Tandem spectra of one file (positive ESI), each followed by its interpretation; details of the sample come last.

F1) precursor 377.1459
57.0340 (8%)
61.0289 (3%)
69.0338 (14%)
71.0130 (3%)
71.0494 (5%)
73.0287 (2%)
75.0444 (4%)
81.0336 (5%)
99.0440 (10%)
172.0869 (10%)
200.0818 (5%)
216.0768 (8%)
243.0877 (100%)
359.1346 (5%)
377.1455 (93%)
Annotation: [M+H]+, C17H20N4O6, Cc1cc2nc3c(=O)[nH]c(=O)nc-3n(CC(O)C(O)C(O)CO)c2cc1C, Riboflavin [level 2] Regioisomers cannot be ruled out by MS2. Observed at 2.5 min.
Annotated peaks: 377.1455 C17H21N4O6+ (precursor); 359.1346 C17H19N4O5+ loss of H2O; 243.0877 C12H11N4O2+; 216.0768 C11H10N3O2+; 200.0818 C11H10N3O+; 172.0869 C10H10N3+; 99.0440 C5H7O2+; 81.0336 C5H5O+; 75.0444 C3H7O2+; 73.0287 C3H5O2+; 71.0494 C4H7O+; 71.0130 C3H3O2+; 69.0338 C4H5O+; 61.0289 C2H5O2+; 57.0340 C3H5O+

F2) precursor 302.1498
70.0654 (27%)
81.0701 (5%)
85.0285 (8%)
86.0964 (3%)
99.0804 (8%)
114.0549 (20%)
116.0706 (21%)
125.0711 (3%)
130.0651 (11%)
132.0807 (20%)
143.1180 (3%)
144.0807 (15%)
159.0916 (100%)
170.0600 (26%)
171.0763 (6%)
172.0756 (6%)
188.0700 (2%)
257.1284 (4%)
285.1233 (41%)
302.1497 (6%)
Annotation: C16H19N3O3, [M+H]+: trp-pro or an isomer (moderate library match). NC(Cc1c[nH]c2ccccc12)C(=O)N1CCCC1C(=O)O. Observed at 2.5 min.
Annotated peaks: 302.1497 C16H20N3O3+ (precursor); 285.1233 C16H17N2O3+ loss of NH3; 257.1284 C15H17N2O2+ loss of CH3NO; 170.0600 C11H8NO+; 159.0916 C10H11N2+; 144.0807 C10H10N+; 132.0807 C9H10N+

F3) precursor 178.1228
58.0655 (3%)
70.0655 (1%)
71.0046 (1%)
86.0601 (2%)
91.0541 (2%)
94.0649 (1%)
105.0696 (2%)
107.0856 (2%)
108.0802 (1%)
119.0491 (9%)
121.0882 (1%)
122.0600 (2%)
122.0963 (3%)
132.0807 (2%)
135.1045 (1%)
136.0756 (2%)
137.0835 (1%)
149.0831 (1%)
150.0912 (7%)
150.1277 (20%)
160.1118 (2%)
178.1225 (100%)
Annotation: Ion formula C11H16NO+; adduct and structure open. Confidence 0.99. Observed at 2.6 min.
Annotated peaks: 178.1225 C11H16NO+ (precursor); 160.1118 C11H14N+ loss of H2O; 150.1277 C10H16N+ loss of CO; 150.0912 C9H12NO+ loss of C2H4; 136.0756 C8H10NO+ loss of C3H6; 132.0807 C9H10N+ loss of C2H6O; 122.0963 C8H12N+ loss of C3H4O; 122.0600 C7H8NO+ loss of C4H8; 119.0491 C8H7O+ loss of C3H9N; 108.0802 C7H10N+ loss of C4H6O; 107.0856 C8H11+ loss of C3H5NO; 105.0696 C8H9+ loss of C3H7NO; 94.0649 C6H8N+ loss of C5H8O; 91.0541 C7H7+ loss of C4H9NO; 86.0601 C4H8NO+ loss of C7H8; 70.0655 C4H8N+; 58.0655 C3H8N+

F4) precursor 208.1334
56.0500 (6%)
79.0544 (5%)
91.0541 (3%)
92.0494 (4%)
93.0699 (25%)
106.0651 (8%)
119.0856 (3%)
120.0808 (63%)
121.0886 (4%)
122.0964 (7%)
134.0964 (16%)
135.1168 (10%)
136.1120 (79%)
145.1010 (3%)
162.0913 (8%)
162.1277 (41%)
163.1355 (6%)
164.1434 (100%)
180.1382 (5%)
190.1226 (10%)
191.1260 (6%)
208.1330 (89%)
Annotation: Ion formula C12H18NO2+; adduct and structure open. Confidence 0.98. Observed at 3.0 min.
Annotated peaks: 208.1330 C12H18NO2+ (precursor); 190.1226 C12H16NO+ loss of H2O; 180.1382 C11H18NO+ loss of CO; 164.1434 C11H18N+ loss of CO2; 162.1277 C11H16N+ loss of CH2O2; 162.0913 C10H12NO+ loss of C2H6O; 136.1120 C9H14N+ loss of C3H4O2; 135.1168 C10H15+ loss of C2H3NO2; 134.0964 C9H12N+ loss of C3H6O2; 122.0964 C8H12N+ loss of C4H6O2; 120.0808 C8H10N+ loss of C4H8O2; 106.0651 C7H8N+; 93.0699 C7H9+; 79.0544 C6H7+; 56.0500 C3H6N+

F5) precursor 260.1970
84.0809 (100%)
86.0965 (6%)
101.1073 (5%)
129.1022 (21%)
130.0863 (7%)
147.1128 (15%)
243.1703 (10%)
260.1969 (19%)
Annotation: Putatively H-Lys-Leu-OH (C12H25N3O3, [M+H]+): CC(C)CC(NC(=O)C(N)CCCCN)C(=O)O No standard was run, so an isomer is possible. Observed at 3.4 min.
Annotated peaks: 260.1969 C12H26N3O3+ (precursor); 243.1703 C12H23N2O3+ loss of NH3; 147.1128 C6H15N2O2+; 130.0863 C6H12NO2+; 129.1022 C6H13N2O+; 101.1073 C5H13N2+; 86.0965 C5H12N+; 84.0809 C5H10N+

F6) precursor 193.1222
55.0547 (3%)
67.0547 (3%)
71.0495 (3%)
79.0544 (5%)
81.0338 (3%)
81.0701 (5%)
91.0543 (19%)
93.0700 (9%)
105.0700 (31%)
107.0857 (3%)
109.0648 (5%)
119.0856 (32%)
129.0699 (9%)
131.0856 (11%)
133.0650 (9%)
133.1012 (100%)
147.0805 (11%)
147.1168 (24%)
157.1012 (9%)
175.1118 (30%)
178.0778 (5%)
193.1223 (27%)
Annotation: Ion formula C12H17O2+; adduct and structure open. Confidence 1.00. Observed at 4.0 min.
Annotated peaks: 193.1223 C12H17O2+ (precursor); 175.1118 C12H15O+ loss of H2O; 157.1012 C12H13+ loss of 2 H2O; 147.1168 C11H15+ loss of CH2O2; 147.0805 C10H11O+ loss of C2H6O; 133.1012 C10H13+ loss of C2H4O2; 133.0650 C9H9O+ loss of C3H8O; 131.0856 C10H11+ loss of C2H6O2; 129.0699 C10H9+ loss of C2H8O2; 119.0856 C9H11+ loss of C3H6O2; 109.0648 C7H9O+ loss of C5H8O; 105.0700 C8H9+ loss of C4H8O2; 93.0700 C7H9+; 91.0543 C7H7+; 81.0701 C6H9+; 79.0544 C6H7+

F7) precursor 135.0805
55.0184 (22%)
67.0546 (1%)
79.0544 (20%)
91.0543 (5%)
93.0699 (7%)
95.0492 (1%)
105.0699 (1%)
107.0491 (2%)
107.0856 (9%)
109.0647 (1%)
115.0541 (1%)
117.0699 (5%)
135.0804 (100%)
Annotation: Ion formula C9H11O+; adduct and structure open. Confidence 0.99. Observed at 4.2 min.
Annotated peaks: 135.0804 C9H11O+ (precursor); 117.0699 C9H9+ loss of H2O; 107.0856 C8H11+ loss of CO; 107.0491 C7H7O+ loss of C2H4; 105.0699 C8H9+ loss of CH2O; 95.0492 C6H7O+ loss of C3H4; 93.0699 C7H9+ loss of C2H2O; 91.0543 C7H7+ loss of C2H4O; 79.0544 C6H7+ loss of C3H4O; 67.0546 C5H7+ loss of C4H4O; 55.0184 C3H3O+ loss of C6H8

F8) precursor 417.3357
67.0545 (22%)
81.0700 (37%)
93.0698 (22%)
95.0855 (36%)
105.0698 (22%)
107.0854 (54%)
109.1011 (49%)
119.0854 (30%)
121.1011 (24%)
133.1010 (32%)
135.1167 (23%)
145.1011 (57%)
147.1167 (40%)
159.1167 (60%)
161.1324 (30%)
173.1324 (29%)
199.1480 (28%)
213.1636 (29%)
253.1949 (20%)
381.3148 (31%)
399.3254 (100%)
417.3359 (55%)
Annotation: Ion formula C27H45O3+; adduct and structure open. Likely class: Steroids and steroid derivatives. Confidence 1.00. Observed at 4.2 min.
Annotated peaks: 417.3359 C27H45O3+ (precursor); 399.3254 C27H43O2+ loss of H2O; 381.3148 C27H41O+ loss of 2 H2O; 213.1636 C16H21+; 199.1480 C15H19+; 173.1324 C13H17+; 161.1324 C12H17+; 159.1167 C12H15+; 147.1167 C11H15+; 145.1011 C11H13+; 135.1167 C10H15+; 133.1010 C10H13+; 121.1011 C9H13+; 119.0854 C9H11+; 109.1011 C8H13+; 107.0854 C8H11+; 105.0698 C8H9+; 95.0855 C7H11+; 93.0698 C7H9+; 81.0700 C6H9+; 67.0545 C5H7+

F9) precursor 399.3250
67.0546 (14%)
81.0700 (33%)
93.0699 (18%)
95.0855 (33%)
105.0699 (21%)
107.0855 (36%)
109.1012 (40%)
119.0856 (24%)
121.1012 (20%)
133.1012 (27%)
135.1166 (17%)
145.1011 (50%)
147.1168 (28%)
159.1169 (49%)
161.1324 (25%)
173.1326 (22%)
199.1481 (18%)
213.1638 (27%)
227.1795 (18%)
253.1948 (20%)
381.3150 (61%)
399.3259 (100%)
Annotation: Precursor ion composition C27H43O2+; no structure assigned. Possibly an in-source product of F8. Observed at 4.2 min.
Annotated peaks: 399.3259 C27H43O2+ (precursor); 381.3150 C27H41O+ loss of H2O; 253.1948 C19H25+; 227.1795 C17H23+; 213.1638 C16H21+; 199.1481 C15H19+; 173.1326 C13H17+; 161.1324 C12H17+; 159.1169 C12H15+; 147.1168 C11H15+; 145.1011 C11H13+; 135.1166 C10H15+; 133.1012 C10H13+; 121.1012 C9H13+; 119.0856 C9H11+; 109.1012 C8H13+; 107.0855 C8H11+; 105.0699 C8H9+; 95.0855 C7H11+; 93.0699 C7H9+; 81.0700 C6H9+; 67.0546 C5H7+

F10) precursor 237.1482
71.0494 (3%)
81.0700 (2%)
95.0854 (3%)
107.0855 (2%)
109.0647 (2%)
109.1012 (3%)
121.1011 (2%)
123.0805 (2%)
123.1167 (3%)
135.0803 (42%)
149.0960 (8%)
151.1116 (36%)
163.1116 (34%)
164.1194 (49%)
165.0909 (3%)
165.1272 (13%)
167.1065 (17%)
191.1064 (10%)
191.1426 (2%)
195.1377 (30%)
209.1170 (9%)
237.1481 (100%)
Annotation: Ion formula C14H21O3+; adduct and structure open. Confidence 0.98. Observed at 4.3 min.
Annotated peaks: 237.1481 C14H21O3+ (precursor); 209.1170 C12H17O3+ loss of C2H4; 195.1377 C12H19O2+ loss of C2H2O; 191.1426 C13H19O+ loss of CH2O2; 191.1064 C12H15O2+ loss of C2H6O; 167.1065 C10H15O2+ loss of C4H6O; 165.1272 C11H17O+ loss of C3H4O2; 165.0909 C10H13O2+ loss of C4H8O; 164.1194 C11H16O+•; 163.1116 C11H15O+ loss of C3H6O2; 151.1116 C10H15O+ loss of C4H6O2; 149.0960 C10H13O+ loss of C4H8O2; 135.0803 C9H11O+; 123.1167 C9H15+; 109.1012 C8H13+; 109.0647 C7H9O+; 95.0854 C7H11+; 81.0700 C6H9+; 71.0494 C4H7O+

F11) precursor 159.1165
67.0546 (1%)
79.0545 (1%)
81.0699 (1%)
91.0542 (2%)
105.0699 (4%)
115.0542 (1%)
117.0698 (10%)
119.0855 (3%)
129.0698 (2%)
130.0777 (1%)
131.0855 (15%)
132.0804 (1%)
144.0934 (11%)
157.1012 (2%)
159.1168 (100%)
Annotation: Ion formula C12H15+; adduct and structure open. May be an in-source fragment. Confidence 1.00. Observed at 4.3 min.
Annotated peaks: 159.1168 C12H15+ (precursor); 144.0934 C11H12+•; 131.0855 C10H11+ loss of C2H4; 129.0698 C10H9+ loss of C2H6; 119.0855 C9H11+ loss of C3H4; 117.0698 C9H9+ loss of C3H6; 115.0542 C9H7+ loss of C3H8; 105.0699 C8H9+ loss of C4H6; 91.0542 C7H7+ loss of C5H8; 67.0546 C5H7+ loss of C7H8

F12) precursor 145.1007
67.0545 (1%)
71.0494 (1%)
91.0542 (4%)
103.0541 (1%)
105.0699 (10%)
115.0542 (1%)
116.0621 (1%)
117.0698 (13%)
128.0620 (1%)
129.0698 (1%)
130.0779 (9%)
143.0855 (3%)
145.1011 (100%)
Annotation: Ion formula C11H13+; adduct and structure open. May be an in-source fragment. Confidence 1.00. Observed at 4.3 min.
Annotated peaks: 145.1011 C11H13+ (precursor); 130.0779 C10H10+•; 129.0698 C10H9+ loss of CH4; 117.0698 C9H9+ loss of C2H4; 115.0542 C9H7+ loss of C2H6; 105.0699 C8H9+ loss of C3H4; 103.0541 C8H7+ loss of C3H6; 91.0542 C7H7+ loss of C4H6; 67.0545 C5H7+ loss of C6H6

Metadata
Source given for the study: environmental samples
MS platform: Q Exactive
Study design: Environmental samples from many habitats (soil, sediment, water, plants, animals) contributed to the Earth Microbiome Project were profiled by untargeted LC-MS/MS. The design is a cross-habitat survey without a single intervention; blanks and QC mixes are included.
Preparation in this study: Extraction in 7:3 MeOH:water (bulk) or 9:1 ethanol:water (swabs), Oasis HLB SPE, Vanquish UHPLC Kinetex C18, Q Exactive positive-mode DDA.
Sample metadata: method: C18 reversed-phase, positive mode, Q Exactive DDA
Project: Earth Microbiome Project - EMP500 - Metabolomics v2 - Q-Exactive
